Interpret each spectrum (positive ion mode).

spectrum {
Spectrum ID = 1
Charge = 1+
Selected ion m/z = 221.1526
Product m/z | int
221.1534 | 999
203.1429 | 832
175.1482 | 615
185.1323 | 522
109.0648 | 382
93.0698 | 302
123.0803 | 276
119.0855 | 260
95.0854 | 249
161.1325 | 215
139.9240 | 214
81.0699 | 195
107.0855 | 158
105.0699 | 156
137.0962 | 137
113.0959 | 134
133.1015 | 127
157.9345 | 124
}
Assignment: Ion formula C14H21O2+; adduct and structure open. (p = 0.99). Eluted at 4.3 min.
Peak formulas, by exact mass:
- m/z 81.0699 C6H9+ (C8H12O2 lost)
- m/z 93.0698 C7H9+ (C7H12O2 lost)
- m/z 95.0854 C7H11+ (C7H10O2 lost)
- m/z 105.0699 C8H9+ (C6H12O2 lost)
- m/z 107.0855 C8H11+ (C6H10O2 lost)
- m/z 109.0648 C7H9O+ (C7H12O lost)
- m/z 113.0959 C7H13O+ (C7H8O lost)
- m/z 119.0855 C9H11+ (C5H10O2 lost)
- m/z 123.0803 C8H11O+ (C6H10O lost)
- m/z 133.1015 C10H13+ (C4H8O2 lost)
- m/z 137.0962 C9H13O+ (C5H8O lost)
- m/z 161.1325 C12H17+ (C2H4O2 lost)
- m/z 175.1482 C13H19+ (CH2O2 lost)
- m/z 185.1323 C14H17+ (2 H2O lost)
- m/z 203.1429 C14H19O+ (H2O lost)
- m/z 221.1534 C14H21O2+ (precursor)

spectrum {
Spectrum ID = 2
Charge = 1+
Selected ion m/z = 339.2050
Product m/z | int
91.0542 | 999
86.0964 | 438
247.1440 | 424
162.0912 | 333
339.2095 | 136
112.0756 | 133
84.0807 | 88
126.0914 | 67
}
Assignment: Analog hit: Denatonium | CC[N+](CC)(CC(=O)Nc1c(C)cccc1C)Cc1ccccc1 | [M]+ | delta +13.9793 | +O -H2. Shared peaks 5, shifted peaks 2. Ion formula C21H27N2O2+. Likely change: CH2 oxidized to a carbonyl. The link is tentative. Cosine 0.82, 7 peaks. Eluted at 4.1 min.
Peak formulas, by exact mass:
- m/z 84.0807 C5H10N+
- m/z 86.0964 C5H12N+
- m/z 91.0542 C7H7+
- m/z 112.0756 C6H10NO+
- m/z 162.0912 C10H12NO+ (C11H15NO lost)
- m/z 247.1440 C14H19N2O2+ (C7H8 lost)
- m/z 339.2095 C21H27N2O2+ (precursor)

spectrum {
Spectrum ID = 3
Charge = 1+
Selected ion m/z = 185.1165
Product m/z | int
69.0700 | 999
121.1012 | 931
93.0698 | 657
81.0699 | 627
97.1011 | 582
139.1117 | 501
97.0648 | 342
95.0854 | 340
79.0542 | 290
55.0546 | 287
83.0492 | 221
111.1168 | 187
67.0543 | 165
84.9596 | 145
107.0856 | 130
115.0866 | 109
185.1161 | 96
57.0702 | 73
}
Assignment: Ion formula C10H17O3+; adduct and structure open. (p = 1.00). Eluted at 4.3 min.
Peak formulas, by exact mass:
- m/z 55.0546 C4H7+ (C6H10O3 lost)
- m/z 57.0702 C4H9+ (C6H8O3 lost)
- m/z 67.0543 C5H7+ (C5H10O3 lost)
- m/z 69.0700 C5H9+ (C5H8O3 lost)
- m/z 79.0542 C6H7+ (C4H10O3 lost)
- m/z 81.0699 C6H9+ (C4H8O3 lost)
- m/z 83.0492 C5H7O+ (C5H10O2 lost)
- m/z 93.0698 C7H9+ (C3H8O3 lost)
- m/z 95.0854 C7H11+ (C3H6O3 lost)
- m/z 97.0648 C6H9O+ (C4H8O2 lost)
- m/z 97.1011 C7H13+ (C3H4O3 lost)
- m/z 107.0856 C8H11+ (C2H6O3 lost)
- m/z 111.1168 C8H15+ (C2H2O3 lost)
- m/z 121.1012 C9H13+ (CH2O2 + H2O lost)
- m/z 139.1117 C9H15O+ (CH2O2 lost)
- m/z 185.1161 C10H17O3+ (precursor)
Possible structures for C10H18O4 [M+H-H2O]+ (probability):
- Sebacic acid, O=C(O)CCCCCCCCC(=O)O 36%
- none of these 64%

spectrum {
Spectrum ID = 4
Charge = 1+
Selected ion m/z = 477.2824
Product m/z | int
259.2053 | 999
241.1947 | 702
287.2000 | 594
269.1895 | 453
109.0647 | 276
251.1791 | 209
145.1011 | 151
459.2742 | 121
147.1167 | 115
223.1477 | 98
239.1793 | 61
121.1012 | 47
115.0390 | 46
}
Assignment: Best ion formula, uncertain: C27H41O7+. (p = 0.89). Eluted at 4.1 min.
Peak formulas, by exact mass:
- m/z 109.0647 C7H9O+
- m/z 115.0390 C5H7O3+
- m/z 121.1012 C9H13+
- m/z 145.1011 C11H13+
- m/z 147.1167 C11H15+
- m/z 223.1477 C17H19+
- m/z 239.1793 C18H23+
- m/z 241.1947 C18H25+
- m/z 251.1791 C19H23+
- m/z 259.2053 C18H27O+
- m/z 269.1895 C19H25O+
- m/z 287.2000 C19H27O2+ (C8H14O5 lost)
- m/z 459.2742 C27H39O6+ (H2O lost)

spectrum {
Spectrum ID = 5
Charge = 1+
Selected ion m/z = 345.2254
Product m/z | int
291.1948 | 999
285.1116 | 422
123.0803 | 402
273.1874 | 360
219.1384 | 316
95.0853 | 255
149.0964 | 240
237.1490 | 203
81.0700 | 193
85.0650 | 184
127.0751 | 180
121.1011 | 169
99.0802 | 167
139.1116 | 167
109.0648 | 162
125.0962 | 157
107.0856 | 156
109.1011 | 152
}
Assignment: C18H33O6+; most likely C18H32O6 as [M+H]+. No structure assigned. (p = 0.91). Eluted at 4.3 min.
Peak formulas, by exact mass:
- m/z 81.0700 C6H9+
- m/z 85.0650 C5H9O+
- m/z 95.0853 C7H11+
- m/z 99.0802 C6H11O+
- m/z 107.0856 C8H11+
- m/z 109.0648 C7H9O+
- m/z 109.1011 C8H13+
- m/z 121.1011 C9H13+
- m/z 123.0803 C8H11O+
- m/z 125.0962 C8H13O+
- m/z 127.0751 C7H11O2+
- m/z 139.1116 C9H15O+
- m/z 149.0964 C10H13O+ (C8H20O5 lost)
- m/z 291.1948 C18H27O3+ (3 H2O lost)
Possible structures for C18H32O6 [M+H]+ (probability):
- delta14-9-PhytoF, CCC(O)C=CC(O)C1CC(O)C(CCCCCCCC(=O)O)O1 7%
- FA 18:2+4O, CCC(O)C1CC(O)C(C=CC(O)CCCCCCCC(=O)O)O1 5%
- delta14-10-PhytoF, CCC(O)C=CC1OC(C(O)CCCCCCCC(=O)O)CC1O 4%
- none of these 84%

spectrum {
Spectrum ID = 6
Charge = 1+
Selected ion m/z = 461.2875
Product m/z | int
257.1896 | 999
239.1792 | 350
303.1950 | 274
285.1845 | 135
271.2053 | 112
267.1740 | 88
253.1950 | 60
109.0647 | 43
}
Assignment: Ion formula C27H41O6+; adduct and structure open. (p = 0.95). Eluted at 4.3 min.
Peak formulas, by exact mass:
- m/z 109.0647 C7H9O+
- m/z 239.1792 C18H23+
- m/z 253.1950 C19H25+
- m/z 257.1896 C18H25O+
- m/z 267.1740 C19H23O+ (C8H18O5 lost)
- m/z 271.2053 C19H27O+ (C8H14O5 lost)
- m/z 285.1845 C19H25O2+ (C8H16O4 lost)
- m/z 303.1950 C19H27O3+ (C8H14O3 lost)

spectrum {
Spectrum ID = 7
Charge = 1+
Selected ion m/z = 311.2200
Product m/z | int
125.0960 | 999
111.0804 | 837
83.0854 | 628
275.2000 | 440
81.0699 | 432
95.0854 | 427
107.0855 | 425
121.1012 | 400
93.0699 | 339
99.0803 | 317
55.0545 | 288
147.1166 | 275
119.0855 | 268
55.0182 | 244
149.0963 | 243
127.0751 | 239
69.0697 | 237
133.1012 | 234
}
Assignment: Ion formula C18H31O4+; adduct and structure open. (p = 1.00). Eluted at 4.1 min.
Peak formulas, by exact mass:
- m/z 55.0182 C3H3O+
- m/z 55.0545 C4H7+
- m/z 69.0697 C5H9+
- m/z 81.0699 C6H9+
- m/z 83.0854 C6H11+
- m/z 93.0699 C7H9+
- m/z 95.0854 C7H11+
- m/z 99.0803 C6H11O+
- m/z 107.0855 C8H11+
- m/z 111.0804 C7H11O+
- m/z 119.0855 C9H11+ (C9H20O4 lost)
- m/z 121.1012 C9H13+ (C9H18O4 lost)
- m/z 125.0960 C8H13O+ (C10H18O3 lost)
- m/z 127.0751 C7H11O2+ (C11H20O2 lost)
- m/z 133.1012 C10H13+ (C8H18O4 lost)
- m/z 147.1166 C11H15+ (C7H16O4 lost)
- m/z 149.0963 C10H13O+ (C8H18O3 lost)
- m/z 275.2000 C18H27O2+ (2 H2O lost)

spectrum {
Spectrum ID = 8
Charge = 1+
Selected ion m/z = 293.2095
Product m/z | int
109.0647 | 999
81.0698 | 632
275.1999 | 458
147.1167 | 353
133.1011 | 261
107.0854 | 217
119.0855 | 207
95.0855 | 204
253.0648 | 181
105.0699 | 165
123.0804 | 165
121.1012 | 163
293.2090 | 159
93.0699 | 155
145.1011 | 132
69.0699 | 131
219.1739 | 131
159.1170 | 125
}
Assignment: Ion formula C18H29O3+; adduct and structure open. Likely class: Fatty Acyls. (p = 1.00). Eluted at 4.1 min.
Peak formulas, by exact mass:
- m/z 69.0699 C5H9+
- m/z 81.0698 C6H9+
- m/z 93.0699 C7H9+
- m/z 95.0855 C7H11+ (C11H18O3 lost)
- m/z 105.0699 C8H9+ (C10H20O3 lost)
- m/z 107.0854 C8H11+ (C10H18O3 lost)
- m/z 109.0647 C7H9O+ (C11H20O2 lost)
- m/z 119.0855 C9H11+ (C9H18O3 lost)
- m/z 121.1012 C9H13+ (C9H16O3 lost)
- m/z 123.0804 C8H11O+ (C10H18O2 lost)
- m/z 133.1011 C10H13+ (C8H16O3 lost)
- m/z 145.1011 C11H13+ (C7H16O3 lost)
- m/z 147.1167 C11H15+ (C7H14O3 lost)
- m/z 159.1170 C12H15+ (C6H14O3 lost)
- m/z 219.1739 C15H23O+ (C3H6O2 lost)
- m/z 275.1999 C18H27O2+ (H2O lost)
- m/z 293.2090 C18H29O3+ (precursor)

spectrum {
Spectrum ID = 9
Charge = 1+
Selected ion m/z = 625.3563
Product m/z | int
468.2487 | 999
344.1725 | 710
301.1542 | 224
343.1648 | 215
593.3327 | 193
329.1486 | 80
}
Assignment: C34H49N4O7+; most likely C34H48N4O7 as [M+H]+. No structure assigned. (p = 0.97). Eluted at 4.2 min.
Peak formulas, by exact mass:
- m/z 301.1542 C17H21N2O3+
- m/z 329.1486 C18H21N2O4+
- m/z 343.1648 C19H23N2O4+
- m/z 344.1725 C19H24N2O4+•
- m/z 468.2487 C26H34N3O5+ (C8H15NO2 lost)
- m/z 593.3327 C33H45N4O6+ (CH4O lost)

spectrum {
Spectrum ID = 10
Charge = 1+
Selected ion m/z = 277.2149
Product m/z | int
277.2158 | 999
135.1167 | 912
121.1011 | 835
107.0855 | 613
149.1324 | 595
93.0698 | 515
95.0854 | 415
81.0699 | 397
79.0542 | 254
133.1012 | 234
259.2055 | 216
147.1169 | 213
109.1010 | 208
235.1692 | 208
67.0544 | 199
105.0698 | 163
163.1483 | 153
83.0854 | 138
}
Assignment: Ion formula C18H29O2+; adduct and structure open. (p = 1.00). Eluted at 4.2 min.
Peak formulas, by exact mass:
- m/z 67.0544 C5H7+
- m/z 79.0542 C6H7+ (C12H22O2 lost)
- m/z 81.0699 C6H9+ (C12H20O2 lost)
- m/z 83.0854 C6H11+ (C12H18O2 lost)
- m/z 93.0698 C7H9+ (C11H20O2 lost)
- m/z 95.0854 C7H11+ (C11H18O2 lost)
- m/z 105.0698 C8H9+ (C10H20O2 lost)
- m/z 107.0855 C8H11+ (C10H18O2 lost)
- m/z 109.1010 C8H13+ (C10H16O2 lost)
- m/z 121.1011 C9H13+ (C9H16O2 lost)
- m/z 133.1012 C10H13+ (C8H16O2 lost)
- m/z 135.1167 C10H15+ (C8H14O2 lost)
- m/z 147.1169 C11H15+ (C7H14O2 lost)
- m/z 149.1324 C11H17+ (C7H12O2 lost)
- m/z 163.1483 C12H19+ (C6H10O2 lost)
- m/z 235.1692 C15H23O2+ (C3H6 lost)
- m/z 259.2055 C18H27O+ (H2O lost)
- m/z 277.2158 C18H29O2+ (precursor)

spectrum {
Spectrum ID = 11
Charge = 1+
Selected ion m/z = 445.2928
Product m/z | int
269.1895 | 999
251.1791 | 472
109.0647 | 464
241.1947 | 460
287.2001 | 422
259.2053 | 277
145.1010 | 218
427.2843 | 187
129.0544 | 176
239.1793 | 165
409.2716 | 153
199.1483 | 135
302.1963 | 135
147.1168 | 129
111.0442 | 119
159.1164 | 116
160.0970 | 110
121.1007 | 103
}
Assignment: Ion formula C27H41O5+; adduct and structure open. (p = 0.99). Eluted at 4.1 min.
Peak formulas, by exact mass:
- m/z 109.0647 C7H9O+
- m/z 111.0442 C6H7O2+
- m/z 121.1007 C9H13+
- m/z 129.0544 C6H9O3+
- m/z 145.1010 C11H13+
- m/z 147.1168 C11H15+
- m/z 159.1164 C12H15+
- m/z 199.1483 C15H19+
- m/z 239.1793 C18H23+
- m/z 241.1947 C18H25+
- m/z 251.1791 C19H23+ (C8H18O5 lost)
- m/z 259.2053 C18H27O+ (C9H14O4 lost)
- m/z 269.1895 C19H25O+ (C8H16O4 lost)
- m/z 287.2001 C19H27O2+ (C8H14O3 lost)
- m/z 427.2843 C27H39O4+ (H2O lost)

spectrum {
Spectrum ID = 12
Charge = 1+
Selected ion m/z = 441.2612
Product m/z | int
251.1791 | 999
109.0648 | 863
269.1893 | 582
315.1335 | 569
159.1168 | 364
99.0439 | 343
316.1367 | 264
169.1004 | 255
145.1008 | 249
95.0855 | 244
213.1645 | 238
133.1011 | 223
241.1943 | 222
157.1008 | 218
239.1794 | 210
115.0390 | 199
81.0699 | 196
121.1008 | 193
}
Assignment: Best ion formula, uncertain: C27H37O5+. (p = 0.88). Eluted at 4.1 min.
Peak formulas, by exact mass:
- m/z 81.0699 C6H9+
- m/z 95.0855 C7H11+
- m/z 99.0439 C5H7O2+
- m/z 109.0648 C7H9O+
- m/z 115.0390 C5H7O3+
- m/z 121.1008 C9H13+
- m/z 133.1011 C10H13+
- m/z 145.1008 C11H13+
- m/z 157.1008 C12H13+
- m/z 159.1168 C12H15+
- m/z 169.1004 C13H13+
- m/z 213.1645 C16H21+
- m/z 239.1794 C18H23+
- m/z 241.1943 C18H25+
- m/z 251.1791 C19H23+ (C8H14O5 lost)
- m/z 269.1893 C19H25O+ (C8H12O4 lost)

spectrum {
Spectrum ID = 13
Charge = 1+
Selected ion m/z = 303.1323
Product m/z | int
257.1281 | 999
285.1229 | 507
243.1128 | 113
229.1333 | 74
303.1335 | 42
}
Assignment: Ion formula C16H19N2O4+; adduct and structure open. (p = 1.00). Eluted at 4.1 min.
Peak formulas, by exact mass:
- m/z 229.1333 C14H17N2O+ (C2H2O3 lost)
- m/z 243.1128 C14H15N2O2+ (C2H4O2 lost)
- m/z 257.1281 C15H17N2O2+ (CH2O2 lost)
- m/z 285.1229 C16H17N2O3+ (H2O lost)
- m/z 303.1335 C16H19N2O4+ (precursor)

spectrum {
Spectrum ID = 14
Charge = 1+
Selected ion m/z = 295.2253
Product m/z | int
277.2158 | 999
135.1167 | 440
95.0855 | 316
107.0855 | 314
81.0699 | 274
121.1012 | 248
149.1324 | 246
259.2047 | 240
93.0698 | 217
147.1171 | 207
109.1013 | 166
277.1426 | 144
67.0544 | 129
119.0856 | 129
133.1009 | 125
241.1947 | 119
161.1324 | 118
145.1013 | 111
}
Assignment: Ion formula C18H31O3+; adduct and structure open. (p = 1.00). Eluted at 4.2 min.
Peak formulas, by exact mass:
- m/z 67.0544 C5H7+
- m/z 81.0699 C6H9+
- m/z 93.0698 C7H9+
- m/z 95.0855 C7H11+
- m/z 107.0855 C8H11+ (C10H20O3 lost)
- m/z 109.1013 C8H13+ (C10H18O3 lost)
- m/z 119.0856 C9H11+ (C9H20O3 lost)
- m/z 121.1012 C9H13+ (C9H18O3 lost)
- m/z 133.1009 C10H13+ (C8H18O3 lost)
- m/z 135.1167 C10H15+ (C8H16O3 lost)
- m/z 145.1013 C11H13+ (C7H18O3 lost)
- m/z 147.1171 C11H15+ (C7H16O3 lost)
- m/z 149.1324 C11H17+ (C7H14O3 lost)
- m/z 161.1324 C12H17+ (C6H14O3 lost)
- m/z 241.1947 C18H25+ (3 H2O lost)
- m/z 259.2047 C18H27O+ (2 H2O lost)
- m/z 277.2158 C18H29O2+ (H2O lost)

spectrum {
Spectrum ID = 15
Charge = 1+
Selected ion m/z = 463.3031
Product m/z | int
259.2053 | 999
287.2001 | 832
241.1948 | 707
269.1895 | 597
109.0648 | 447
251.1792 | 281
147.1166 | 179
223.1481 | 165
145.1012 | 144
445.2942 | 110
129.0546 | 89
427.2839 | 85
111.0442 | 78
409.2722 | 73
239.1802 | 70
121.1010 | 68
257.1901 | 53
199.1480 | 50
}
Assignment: Ion formula C27H43O6+; adduct and structure open. (p = 0.99). Eluted at 4.1 min.
Peak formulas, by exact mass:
- m/z 109.0648 C7H9O+
- m/z 111.0442 C6H7O2+
- m/z 121.1010 C9H13+
- m/z 129.0546 C6H9O3+
- m/z 145.1012 C11H13+
- m/z 147.1166 C11H15+
- m/z 199.1480 C15H19+
- m/z 223.1481 C17H19+
- m/z 239.1802 C18H23+
- m/z 241.1948 C18H25+
- m/z 251.1792 C19H23+
- m/z 257.1901 C18H25O+
- m/z 259.2053 C18H27O+
- m/z 269.1895 C19H25O+ (C8H18O5 lost)
- m/z 287.2001 C19H27O2+ (C8H16O4 lost)
- m/z 409.2722 C27H37O3+ (3 H2O lost)
- m/z 427.2839 C27H39O4+ (2 H2O lost)
- m/z 445.2942 C27H41O5+ (H2O lost)

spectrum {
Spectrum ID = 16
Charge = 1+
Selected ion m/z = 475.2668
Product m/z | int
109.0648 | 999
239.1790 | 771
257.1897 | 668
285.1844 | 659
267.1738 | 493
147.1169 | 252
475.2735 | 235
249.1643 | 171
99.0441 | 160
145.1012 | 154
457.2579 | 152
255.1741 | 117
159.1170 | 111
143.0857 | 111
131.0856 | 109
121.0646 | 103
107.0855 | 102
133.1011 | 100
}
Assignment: Best ion formula, uncertain: C27H39O7+. (p = 0.78). Eluted at 4.2 min.
Peak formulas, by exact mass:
- m/z 99.0441 C5H7O2+
- m/z 107.0855 C8H11+
- m/z 109.0648 C7H9O+
- m/z 121.0646 C8H9O+
- m/z 131.0856 C10H11+
- m/z 133.1011 C10H13+
- m/z 143.0857 C11H11+
- m/z 145.1012 C11H13+
- m/z 147.1169 C11H15+
- m/z 159.1170 C12H15+
- m/z 239.1790 C18H23+
- m/z 249.1643 C19H21+
- m/z 255.1741 C18H23O+
- m/z 257.1897 C18H25O+
- m/z 267.1738 C19H23O+
- m/z 285.1844 C19H25O2+ (C8H14O5 lost)
- m/z 457.2579 C27H37O6+ (H2O lost)
- m/z 475.2735 C27H39O7+ (precursor)

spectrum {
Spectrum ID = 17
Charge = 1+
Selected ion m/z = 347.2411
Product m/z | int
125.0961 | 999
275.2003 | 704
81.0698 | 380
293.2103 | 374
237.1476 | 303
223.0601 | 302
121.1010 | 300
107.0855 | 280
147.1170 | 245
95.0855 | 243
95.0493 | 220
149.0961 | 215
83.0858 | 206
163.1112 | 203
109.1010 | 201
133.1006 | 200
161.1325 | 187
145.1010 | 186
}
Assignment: C18H35O6+; most likely C18H34O6 as [M+H]+. No structure assigned. (p = 0.92). Eluted at 4.1 min.
Peak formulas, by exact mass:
- m/z 81.0698 C6H9+
- m/z 83.0858 C6H11+
- m/z 95.0493 C6H7O+
- m/z 95.0855 C7H11+
- m/z 107.0855 C8H11+
- m/z 109.1010 C8H13+
- m/z 121.1010 C9H13+
- m/z 125.0961 C8H13O+
- m/z 133.1006 C10H13+
- m/z 145.1010 C11H13+
- m/z 147.1170 C11H15+
- m/z 149.0961 C10H13O+ (C8H22O5 lost)
- m/z 161.1325 C12H17+ (C6H18O6 lost)
- m/z 163.1112 C11H15O+ (C7H20O5 lost)
- m/z 275.2003 C18H27O2+ (H8O4 lost)
- m/z 293.2103 C18H29O3+ (3 H2O lost)

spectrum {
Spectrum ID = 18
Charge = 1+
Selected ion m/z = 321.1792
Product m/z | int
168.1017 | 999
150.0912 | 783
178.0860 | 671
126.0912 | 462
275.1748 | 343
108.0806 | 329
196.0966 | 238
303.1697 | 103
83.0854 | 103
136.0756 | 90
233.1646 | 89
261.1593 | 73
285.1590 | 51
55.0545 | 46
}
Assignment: C17H25N2O4+; most likely C17H24N2O4 as [M+H]+. No structure assigned. (p = 0.92). Eluted at 4.2 min.
Peak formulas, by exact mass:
- m/z 55.0545 C4H7+
- m/z 83.0854 C6H11+
- m/z 108.0806 C7H10N+
- m/z 126.0912 C7H12NO+ (C10H13NO3 lost)
- m/z 136.0756 C8H10NO+ (C9H15NO3 lost)
- m/z 150.0912 C9H12NO+ (C8H13NO3 lost)
- m/z 168.1017 C9H14NO2+ (C8H11NO2 lost)
- m/z 178.0860 C10H12NO2+ (C7H13NO2 lost)
- m/z 196.0966 C10H14NO3+ (C7H11NO lost)
- m/z 233.1646 C14H21N2O+ (C3H4O3 lost)
- m/z 261.1593 C15H21N2O2+ (C2H4O2 lost)
- m/z 275.1748 C16H23N2O2+ (CH2O2 lost)
- m/z 285.1590 C17H21N2O2+ (2 H2O lost)
- m/z 303.1697 C17H23N2O3+ (H2O lost)

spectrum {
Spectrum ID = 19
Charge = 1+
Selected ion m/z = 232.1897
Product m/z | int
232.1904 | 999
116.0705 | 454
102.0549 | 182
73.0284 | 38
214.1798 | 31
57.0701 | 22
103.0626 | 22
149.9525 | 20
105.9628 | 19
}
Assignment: C12H26NO3+; most likely C12H25NO3 as [M+H]+. No structure assigned. (p = 0.88). Eluted at 4.1 min.
Peak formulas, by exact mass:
- m/z 57.0701 C4H9+ (C8H17NO3 lost)
- m/z 73.0284 C3H5O2+ (C9H21NO lost)
- m/z 102.0549 C4H8NO2+ (C8H18O lost)
- m/z 116.0705 C5H10NO2+ (C7H16O lost)
- m/z 214.1798 C12H24NO2+ (H2O lost)
- m/z 232.1904 C12H26NO3+ (precursor)

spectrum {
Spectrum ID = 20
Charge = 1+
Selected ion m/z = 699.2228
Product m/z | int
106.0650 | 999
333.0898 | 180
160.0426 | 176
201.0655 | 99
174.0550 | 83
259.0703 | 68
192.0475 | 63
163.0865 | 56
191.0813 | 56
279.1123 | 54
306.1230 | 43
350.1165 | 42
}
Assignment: Ion formula C32H39N6O8S2+; adduct and structure open. Likely class: Peptidomimetics. (p = 0.99). Eluted at 4.1 min.
Peak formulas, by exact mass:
- m/z 106.0650 C7H8N+
- m/z 160.0426 C6H10NO2S+
- m/z 163.0865 C9H11N2O+
- m/z 174.0550 C10H8NO2+
- m/z 191.0813 C10H11N2O2+
- m/z 192.0475 C10H10NOS+

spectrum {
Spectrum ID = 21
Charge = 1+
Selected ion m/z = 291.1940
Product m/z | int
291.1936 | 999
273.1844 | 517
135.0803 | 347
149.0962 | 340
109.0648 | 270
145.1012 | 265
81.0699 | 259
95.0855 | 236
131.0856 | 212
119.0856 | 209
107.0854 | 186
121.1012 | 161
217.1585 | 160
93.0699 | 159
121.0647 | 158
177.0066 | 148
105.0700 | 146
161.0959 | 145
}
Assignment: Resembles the [M+H-2H2O]+ spectrum of FA 18:2;O3 (m/z 293.2111); the precursor differs by -H2. (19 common, 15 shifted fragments) That gives C18H27O3+. Treat the relationship as a lead only. Eluted at 4.3 min.
Peak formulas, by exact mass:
- m/z 81.0699 C6H9+
- m/z 93.0699 C7H9+ (C11H18O3 lost)
- m/z 95.0855 C7H11+ (C11H16O3 lost)
- m/z 105.0700 C8H9+ (C10H18O3 lost)
- m/z 107.0854 C8H11+ (C10H16O3 lost)
- m/z 109.0648 C7H9O+ (C11H18O2 lost)
- m/z 119.0856 C9H11+ (C9H16O3 lost)
- m/z 121.0647 C8H9O+ (C10H18O2 lost)
- m/z 121.1012 C9H13+ (C9H14O3 lost)
- m/z 131.0856 C10H11+ (C8H16O3 lost)
- m/z 135.0803 C9H11O+ (C9H16O2 lost)
- m/z 145.1012 C11H13+ (C7H14O3 lost)
- m/z 149.0962 C10H13O+ (C8H14O2 lost)
- m/z 161.0959 C11H13O+ (C7H14O2 lost)
- m/z 273.1844 C18H25O2+ (H2O lost)
- m/z 291.1936 C18H27O3+ (precursor)

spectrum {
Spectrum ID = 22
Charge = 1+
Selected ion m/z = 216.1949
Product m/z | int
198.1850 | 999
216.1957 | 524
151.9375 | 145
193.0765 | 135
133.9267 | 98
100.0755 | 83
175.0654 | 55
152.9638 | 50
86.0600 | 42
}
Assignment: C12H26NO2+; most likely C12H25NO2 as [M+H]+. No structure assigned. (p = 0.92). Eluted at 4.1 min.
Peak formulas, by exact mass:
- m/z 86.0600 C4H8NO+ (C8H18O lost)
- m/z 100.0755 C5H10NO+ (C7H16O lost)
- m/z 198.1850 C12H24NO+ (H2O lost)
- m/z 216.1957 C12H26NO2+ (precursor)

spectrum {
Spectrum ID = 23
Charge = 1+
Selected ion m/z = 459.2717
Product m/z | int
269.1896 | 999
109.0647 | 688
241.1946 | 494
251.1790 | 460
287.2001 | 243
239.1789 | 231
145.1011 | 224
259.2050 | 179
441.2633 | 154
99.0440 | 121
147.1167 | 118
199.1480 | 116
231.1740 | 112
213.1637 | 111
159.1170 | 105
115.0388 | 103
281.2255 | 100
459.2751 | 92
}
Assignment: Ion formula C27H39O6+; adduct and structure open. (p = 0.93). Eluted at 4.1 min.
Peak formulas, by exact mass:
- m/z 99.0440 C5H7O2+
- m/z 109.0647 C7H9O+
- m/z 115.0388 C5H7O3+
- m/z 145.1011 C11H13+
- m/z 147.1167 C11H15+
- m/z 159.1170 C12H15+
- m/z 199.1480 C15H19+
- m/z 213.1637 C16H21+
- m/z 231.1740 C16H23O+
- m/z 239.1789 C18H23+
- m/z 241.1946 C18H25+
- m/z 251.1790 C19H23+
- m/z 259.2050 C18H27O+
- m/z 269.1896 C19H25O+ (C8H14O5 lost)
- m/z 281.2255 C21H29+ (C6H10O6 lost)
- m/z 287.2001 C19H27O2+ (C8H12O4 lost)
- m/z 441.2633 C27H37O5+ (H2O lost)
- m/z 459.2751 C27H39O6+ (precursor)

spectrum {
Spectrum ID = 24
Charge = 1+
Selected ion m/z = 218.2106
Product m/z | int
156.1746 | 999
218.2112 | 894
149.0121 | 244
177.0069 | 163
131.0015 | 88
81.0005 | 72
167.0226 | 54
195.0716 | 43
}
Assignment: C12H28NO2+; most likely C12H27NO2 as [M+H]+. No structure assigned. Likely class: Organonitrogen compounds. (p = 0.98). Eluted at 4.0 min.
Peak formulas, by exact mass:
- m/z 156.1746 C10H22N+ (C2H6O2 lost)
- m/z 218.2112 C12H28NO2+ (precursor)
Possible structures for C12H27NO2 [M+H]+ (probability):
- 2-[2-(octylamino)ethoxy]ethanol, CCCCCCCCNCCOCCO 29%
- none of these 71%

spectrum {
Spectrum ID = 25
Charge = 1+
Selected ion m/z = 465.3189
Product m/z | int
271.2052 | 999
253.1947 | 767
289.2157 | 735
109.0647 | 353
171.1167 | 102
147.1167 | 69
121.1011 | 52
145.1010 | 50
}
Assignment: Ion formula C27H45O6+; adduct and structure open. (p = 0.99). Eluted at 4.3 min.
Peak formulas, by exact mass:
- m/z 109.0647 C7H9O+
- m/z 121.1011 C9H13+
- m/z 145.1010 C11H13+
- m/z 147.1167 C11H15+
- m/z 171.1167 C13H15+
- m/z 253.1947 C19H25+
- m/z 271.2052 C19H27O+ (C8H18O5 lost)
- m/z 289.2157 C19H29O2+ (C8H16O4 lost)

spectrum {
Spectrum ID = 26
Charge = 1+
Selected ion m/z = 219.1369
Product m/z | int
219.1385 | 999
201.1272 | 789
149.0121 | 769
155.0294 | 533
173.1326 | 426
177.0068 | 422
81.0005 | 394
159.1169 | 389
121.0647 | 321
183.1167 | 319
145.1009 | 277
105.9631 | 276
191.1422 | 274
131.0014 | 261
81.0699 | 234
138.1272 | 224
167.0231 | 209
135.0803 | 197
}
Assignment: Ion formula C14H19O2+; adduct and structure open. (p = 0.99). Eluted at 4.3 min.
Peak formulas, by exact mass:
- m/z 81.0699 C6H9+ (C8H10O2 lost)
- m/z 121.0647 C8H9O+ (C6H10O lost)
- m/z 135.0803 C9H11O+ (C5H8O lost)
- m/z 145.1009 C11H13+ (C3H6O2 lost)
- m/z 159.1169 C12H15+ (C2H4O2 lost)
- m/z 173.1326 C13H17+ (CH2O2 lost)
- m/z 183.1167 C14H15+ (2 H2O lost)
- m/z 191.1422 C13H19O+ (CO lost)
- m/z 201.1272 C14H17O+ (H2O lost)
- m/z 219.1385 C14H19O2+ (precursor)

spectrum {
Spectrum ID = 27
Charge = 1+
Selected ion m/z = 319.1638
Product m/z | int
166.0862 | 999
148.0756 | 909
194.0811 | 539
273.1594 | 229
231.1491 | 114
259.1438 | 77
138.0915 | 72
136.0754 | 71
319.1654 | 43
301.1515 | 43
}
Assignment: C17H23N2O4+; most likely C17H22N2O4 as [M+H]+. No structure assigned. (p = 0.94). Eluted at 4.0 min.
Peak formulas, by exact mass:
- m/z 136.0754 C8H10NO+ (C9H13NO3 lost)
- m/z 138.0915 C8H12NO+ (C9H11NO3 lost)
- m/z 148.0756 C9H10NO+ (C8H13NO3 lost)
- m/z 166.0862 C9H12NO2+ (C8H11NO2 lost)
- m/z 194.0811 C10H12NO3+ (C7H11NO lost)
- m/z 231.1491 C14H19N2O+ (C3H4O3 lost)
- m/z 259.1438 C15H19N2O2+ (C2H4O2 lost)
- m/z 273.1594 C16H21N2O2+ (CH2O2 lost)
- m/z 319.1654 C17H23N2O4+ (precursor)

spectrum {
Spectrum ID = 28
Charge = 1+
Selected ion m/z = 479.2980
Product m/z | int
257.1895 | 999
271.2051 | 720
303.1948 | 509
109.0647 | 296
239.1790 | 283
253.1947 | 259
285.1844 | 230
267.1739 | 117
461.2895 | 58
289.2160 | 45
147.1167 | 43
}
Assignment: Ion formula C27H43O7+; adduct and structure open. (p = 0.96). Eluted at 4.3 min.
Peak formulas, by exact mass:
- m/z 109.0647 C7H9O+
- m/z 147.1167 C11H15+
- m/z 239.1790 C18H23+
- m/z 253.1947 C19H25+
- m/z 257.1895 C18H25O+
- m/z 271.2051 C19H27O+
- m/z 285.1844 C19H25O2+ (C8H18O5 lost)
- m/z 289.2160 C19H29O2+ (C8H14O5 lost)
- m/z 303.1948 C19H27O3+ (C8H16O4 lost)
- m/z 461.2895 C27H41O6+ (H2O lost)

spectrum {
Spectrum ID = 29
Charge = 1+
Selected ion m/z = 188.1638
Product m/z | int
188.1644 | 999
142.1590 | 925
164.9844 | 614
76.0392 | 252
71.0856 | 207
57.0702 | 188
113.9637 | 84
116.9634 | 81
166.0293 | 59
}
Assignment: C10H22NO2+; most likely C10H21NO2 as [M+H]+. No structure assigned. (p = 0.99). Eluted at 4.0 min.
Peak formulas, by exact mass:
- m/z 57.0702 C4H9+ (C6H13NO2 lost)
- m/z 71.0856 C5H11+ (C5H11NO2 lost)
- m/z 76.0392 C2H6NO2+ (C8H16 lost)
- m/z 142.1590 C9H20N+ (CH2O2 lost)
- m/z 188.1644 C10H22NO2+ (precursor)
Possible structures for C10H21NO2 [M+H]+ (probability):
- 2-(octylamino)acetic acid, CCCCCCCCNCC(=O)O 24%
- none of these 76%

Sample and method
Organism: Equus quagga boehmi
Mass spectrometer: Q Exactive
Material: feces
Method: LC-MS/MS, Q Exactive, DDA
Extract: 50% methanol
Data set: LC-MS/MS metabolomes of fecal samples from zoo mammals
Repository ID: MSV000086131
